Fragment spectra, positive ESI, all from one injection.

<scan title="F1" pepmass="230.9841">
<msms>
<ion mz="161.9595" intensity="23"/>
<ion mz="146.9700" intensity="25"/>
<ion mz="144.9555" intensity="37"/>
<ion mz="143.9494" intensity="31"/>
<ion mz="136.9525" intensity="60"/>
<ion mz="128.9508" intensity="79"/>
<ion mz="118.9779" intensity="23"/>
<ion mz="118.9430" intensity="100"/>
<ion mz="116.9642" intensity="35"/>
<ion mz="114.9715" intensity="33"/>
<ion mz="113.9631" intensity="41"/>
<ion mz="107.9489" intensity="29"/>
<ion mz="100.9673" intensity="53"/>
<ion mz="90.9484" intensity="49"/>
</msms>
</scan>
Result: No annotation. Elutes at 0.5 min.

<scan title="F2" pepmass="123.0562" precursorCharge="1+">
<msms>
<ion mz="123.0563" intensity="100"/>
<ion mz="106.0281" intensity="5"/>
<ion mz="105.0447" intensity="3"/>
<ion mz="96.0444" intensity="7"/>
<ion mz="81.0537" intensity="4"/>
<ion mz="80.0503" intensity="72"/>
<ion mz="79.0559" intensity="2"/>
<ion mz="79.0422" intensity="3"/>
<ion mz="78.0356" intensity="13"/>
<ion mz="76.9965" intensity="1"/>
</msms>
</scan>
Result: [M+H]+ of C6H6N2O: Nicotinamide, NC(=O)c1cccnc1. (p = 0.90). Elutes at 0.9 min.
Structure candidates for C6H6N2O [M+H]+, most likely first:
- Nicotinamide, NC(=O)c1cccnc1 (0.90)
- other (0.10)

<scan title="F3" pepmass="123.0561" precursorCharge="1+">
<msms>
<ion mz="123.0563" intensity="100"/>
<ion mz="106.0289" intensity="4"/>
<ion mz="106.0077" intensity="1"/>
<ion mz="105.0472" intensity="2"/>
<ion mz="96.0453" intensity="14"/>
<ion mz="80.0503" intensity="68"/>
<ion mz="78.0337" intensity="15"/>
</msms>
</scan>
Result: [M+H]+ of C6H6N2O: Nicotinamide, NC(=O)c1cccnc1. (p = 0.90). Elutes at 0.8 min.
Structure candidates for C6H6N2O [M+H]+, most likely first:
- Nicotinamide, NC(=O)c1cccnc1 (0.90)
- other (0.10)

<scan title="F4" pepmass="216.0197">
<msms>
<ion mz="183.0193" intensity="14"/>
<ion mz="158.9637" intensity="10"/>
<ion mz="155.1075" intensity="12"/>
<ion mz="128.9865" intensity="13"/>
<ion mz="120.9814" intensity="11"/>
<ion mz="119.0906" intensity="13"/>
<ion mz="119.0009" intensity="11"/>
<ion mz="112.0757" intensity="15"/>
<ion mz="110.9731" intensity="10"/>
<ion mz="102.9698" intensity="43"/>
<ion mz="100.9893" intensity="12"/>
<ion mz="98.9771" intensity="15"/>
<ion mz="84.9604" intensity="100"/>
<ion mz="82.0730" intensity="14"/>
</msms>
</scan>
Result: Not annotated. Elutes at 0.8 min.

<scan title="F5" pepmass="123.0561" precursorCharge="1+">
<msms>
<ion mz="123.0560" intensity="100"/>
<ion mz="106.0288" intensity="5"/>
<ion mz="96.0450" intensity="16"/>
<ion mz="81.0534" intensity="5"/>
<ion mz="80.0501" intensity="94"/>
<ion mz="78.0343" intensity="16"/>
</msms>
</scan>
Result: [M+H]+ of C6H6N2O: Nicotinamide, NC(=O)c1cccnc1. (p = 0.91). Elutes at 0.8 min.
Structure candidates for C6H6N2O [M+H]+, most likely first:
- Nicotinamide, NC(=O)c1cccnc1 (0.91)
- other (0.09)

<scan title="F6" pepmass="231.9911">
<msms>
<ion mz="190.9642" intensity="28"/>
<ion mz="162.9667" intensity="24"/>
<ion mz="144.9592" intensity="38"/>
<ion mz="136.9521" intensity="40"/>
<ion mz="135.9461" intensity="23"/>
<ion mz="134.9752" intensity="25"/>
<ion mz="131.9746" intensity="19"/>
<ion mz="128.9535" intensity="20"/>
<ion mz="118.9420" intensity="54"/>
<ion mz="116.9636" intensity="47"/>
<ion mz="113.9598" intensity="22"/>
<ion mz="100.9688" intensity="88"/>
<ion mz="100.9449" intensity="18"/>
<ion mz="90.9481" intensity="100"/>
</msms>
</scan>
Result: Unknown. Elutes at 0.3 min.

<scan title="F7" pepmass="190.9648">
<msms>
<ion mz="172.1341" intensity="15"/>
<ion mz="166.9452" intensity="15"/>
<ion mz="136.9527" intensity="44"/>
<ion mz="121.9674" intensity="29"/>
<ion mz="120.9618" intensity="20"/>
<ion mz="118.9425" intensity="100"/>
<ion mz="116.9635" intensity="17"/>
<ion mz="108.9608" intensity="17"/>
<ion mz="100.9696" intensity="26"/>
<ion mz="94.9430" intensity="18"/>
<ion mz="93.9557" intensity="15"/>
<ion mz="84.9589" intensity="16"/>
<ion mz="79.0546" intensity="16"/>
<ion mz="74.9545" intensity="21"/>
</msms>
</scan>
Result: No annotation. Elutes at 0.4 min.

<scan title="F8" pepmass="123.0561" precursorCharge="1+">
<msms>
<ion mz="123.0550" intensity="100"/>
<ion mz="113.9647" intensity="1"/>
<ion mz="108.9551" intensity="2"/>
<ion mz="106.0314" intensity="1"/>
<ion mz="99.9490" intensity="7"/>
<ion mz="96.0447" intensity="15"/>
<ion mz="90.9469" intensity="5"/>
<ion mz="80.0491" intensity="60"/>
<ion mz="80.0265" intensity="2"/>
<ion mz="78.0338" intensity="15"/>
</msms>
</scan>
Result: [M+H]+ of C6H6N2O: Nicotinamide, NC(=O)c1cccnc1. Likely class: Pyridines and derivatives. (p = 0.96). Elutes at 0.3 min.
Structure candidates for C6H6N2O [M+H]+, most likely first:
- Nicotinamide, NC(=O)c1cccnc1 (0.96)
- other (0.04)

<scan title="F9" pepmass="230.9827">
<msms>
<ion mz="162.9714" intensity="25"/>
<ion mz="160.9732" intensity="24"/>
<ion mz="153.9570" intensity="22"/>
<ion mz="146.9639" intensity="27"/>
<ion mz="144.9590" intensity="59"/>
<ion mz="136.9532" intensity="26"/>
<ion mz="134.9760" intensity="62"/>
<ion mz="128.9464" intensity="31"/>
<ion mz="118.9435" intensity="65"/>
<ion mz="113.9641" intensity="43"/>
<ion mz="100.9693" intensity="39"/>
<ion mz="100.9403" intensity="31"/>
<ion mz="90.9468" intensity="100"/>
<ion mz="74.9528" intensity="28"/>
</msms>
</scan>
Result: No confident match or formula. Elutes at 0.4 min.

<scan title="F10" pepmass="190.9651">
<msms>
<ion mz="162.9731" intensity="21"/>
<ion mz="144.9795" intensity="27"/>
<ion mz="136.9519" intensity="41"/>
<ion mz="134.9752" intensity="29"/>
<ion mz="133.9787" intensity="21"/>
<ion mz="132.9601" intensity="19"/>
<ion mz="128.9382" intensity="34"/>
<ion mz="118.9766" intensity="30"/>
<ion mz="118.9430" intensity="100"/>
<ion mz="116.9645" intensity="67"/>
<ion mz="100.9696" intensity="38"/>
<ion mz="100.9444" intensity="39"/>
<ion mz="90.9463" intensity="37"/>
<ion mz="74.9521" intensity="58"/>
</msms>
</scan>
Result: No annotation. Elutes at 0.3 min.

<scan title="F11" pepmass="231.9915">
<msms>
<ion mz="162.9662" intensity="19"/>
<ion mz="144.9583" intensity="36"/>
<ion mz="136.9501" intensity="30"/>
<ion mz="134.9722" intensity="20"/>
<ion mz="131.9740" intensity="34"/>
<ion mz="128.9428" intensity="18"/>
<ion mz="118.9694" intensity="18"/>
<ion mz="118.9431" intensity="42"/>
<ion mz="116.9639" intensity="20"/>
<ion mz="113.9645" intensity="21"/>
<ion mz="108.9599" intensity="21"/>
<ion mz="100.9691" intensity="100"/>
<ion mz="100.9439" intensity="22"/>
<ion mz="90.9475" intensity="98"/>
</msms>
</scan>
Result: Not annotated. Elutes at 0.3 min.

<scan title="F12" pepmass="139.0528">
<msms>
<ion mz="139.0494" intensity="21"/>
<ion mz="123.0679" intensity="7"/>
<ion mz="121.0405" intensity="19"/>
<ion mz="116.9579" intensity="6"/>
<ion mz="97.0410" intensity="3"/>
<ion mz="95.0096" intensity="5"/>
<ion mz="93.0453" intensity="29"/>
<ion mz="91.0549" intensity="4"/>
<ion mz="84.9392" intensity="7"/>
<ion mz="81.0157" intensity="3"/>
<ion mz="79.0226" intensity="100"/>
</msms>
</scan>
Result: No confident match or formula. Elutes at 0.4 min.

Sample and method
Instrument: maXis
Preparation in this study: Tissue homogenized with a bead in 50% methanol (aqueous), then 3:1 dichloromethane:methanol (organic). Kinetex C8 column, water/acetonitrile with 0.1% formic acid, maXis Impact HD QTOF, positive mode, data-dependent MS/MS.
Sample: run type: pooled QC; method: aqueous extract
Dataset: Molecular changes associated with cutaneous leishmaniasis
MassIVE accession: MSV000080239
